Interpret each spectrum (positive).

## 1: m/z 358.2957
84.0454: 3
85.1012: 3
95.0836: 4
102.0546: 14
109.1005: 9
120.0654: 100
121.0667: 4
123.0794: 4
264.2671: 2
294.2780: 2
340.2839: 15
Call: Neutral formula C20H39NO4 ([M+H]+); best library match Thr-C16:0, SMILES CCCCCCCCCCCCCCCC(=O)NC(C(=O)O)C(C)O. Chain, branch and double-bond positions are not determined. Retention time: 7.7 min.
Fragment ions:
- 340.2839 C20H38NO3+ loss of H2O
- 294.2780 C19H36NO+ loss of CH2O2 + H2O
- 264.2671 C18H34N+ loss of C2H6O4
- 120.0654 C4H10NO3+
- 109.1005 C8H13+
- 102.0546 C4H8NO2+
- 85.1012 C6H13+

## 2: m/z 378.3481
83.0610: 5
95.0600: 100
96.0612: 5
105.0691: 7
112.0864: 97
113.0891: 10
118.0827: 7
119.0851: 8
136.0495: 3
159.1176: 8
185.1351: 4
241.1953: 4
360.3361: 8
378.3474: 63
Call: Ion C23H44N3O+, likely [M+H]+ of C23H43N3O; structure open. Class: Fatty Acyls. Retention time: 7.7 min.
Chance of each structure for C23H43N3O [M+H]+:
- histamine-C18:0, CCCCCCCCCCCCCCCCCC(=O)NCCc1ncc[nH]1: 0.27
- not listed: 0.73
Fragment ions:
- 378.3474 C23H44N3O+ precursor
- 360.3361 C23H42N3+ loss of H2O
- 119.0851 C9H11+
- 112.0864 C5H10N3+
- 105.0691 C8H9+
- 95.0600 C5H7N2+
- 83.0610 C4H7N2+

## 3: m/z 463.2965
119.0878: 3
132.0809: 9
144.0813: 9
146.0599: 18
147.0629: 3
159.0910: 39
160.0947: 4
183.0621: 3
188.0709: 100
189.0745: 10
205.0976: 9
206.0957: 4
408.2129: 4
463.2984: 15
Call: Ion C29H39N2O3+, likely [M+H]+ of C29H38N2O3; structure open. Class: Carboxylic acids and derivatives. Retention time: 7.7 min.
Fragment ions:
- 463.2984 C29H39N2O3+ precursor
- 206.0957 C15H12N+
- 205.0976 C11H13N2O2+
- 188.0709 C11H10NO2+
- 159.0910 C10H11N2+
- 146.0599 C9H8NO+
- 144.0813 C10H10N+
- 132.0809 C9H10N+

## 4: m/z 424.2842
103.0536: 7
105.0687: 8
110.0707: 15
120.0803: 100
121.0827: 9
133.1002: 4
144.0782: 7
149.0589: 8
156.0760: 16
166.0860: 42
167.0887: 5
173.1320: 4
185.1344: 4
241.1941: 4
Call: Ion C27H38NO3+, likely [M+H]+ of C27H37NO3; structure open. Class: Carboxylic acids and derivatives. Retention time: 7.9 min.
Fragment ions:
- 241.1941 C18H25+
- 173.1320 C13H17+
- 166.0860 C9H12NO2+
- 149.0589 C9H9O2+
- 133.1002 C10H13+
- 120.0803 C8H10N+
- 105.0687 C8H9+
- 103.0536 C8H7+

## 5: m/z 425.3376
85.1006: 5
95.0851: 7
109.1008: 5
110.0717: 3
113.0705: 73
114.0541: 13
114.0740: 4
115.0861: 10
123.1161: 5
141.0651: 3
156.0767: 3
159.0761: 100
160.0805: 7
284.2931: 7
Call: Level 3: related to the [M+H]+ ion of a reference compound, CCCCCCCCCCCCCCCCCC(=O)NC(CC(N)=O)C(=O)O, with +C2H2 (+26.0157 Da). (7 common, 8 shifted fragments) That gives C24H44N2O4 ([M+H]+). The scaffold is a hypothesis. Retention time: 8.0 min.
Fragment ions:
- 284.2931 C18H38NO+
- 159.0761 C6H11N2O3+
- 123.1161 C9H15+
- 115.0861 C5H11N2O+
- 114.0541 C5H8NO2+
- 113.0705 C5H9N2O+
- 109.1008 C8H13+
- 95.0851 C7H11+
- 85.1006 C6H13+

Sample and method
Mass spectrometer: maXis
Preparation in this study: Fatty acids chemically coupled to amines; crude mixtures analysed by LC-MS/MS on a Bruker maXis Q-ToF in positive mode, Kinetex polar C18 column, water/acetonitrile with 0.1% formic acid gradient.
Method: LC-MS/MS positive mode, maXis Q-ToF
Material: synthetic N-acyl amide mixture from C18:0 fatty acid
Run type: standard
Project: Synthetic mixtures of acyl amides
Tags: acyl amides, lipid
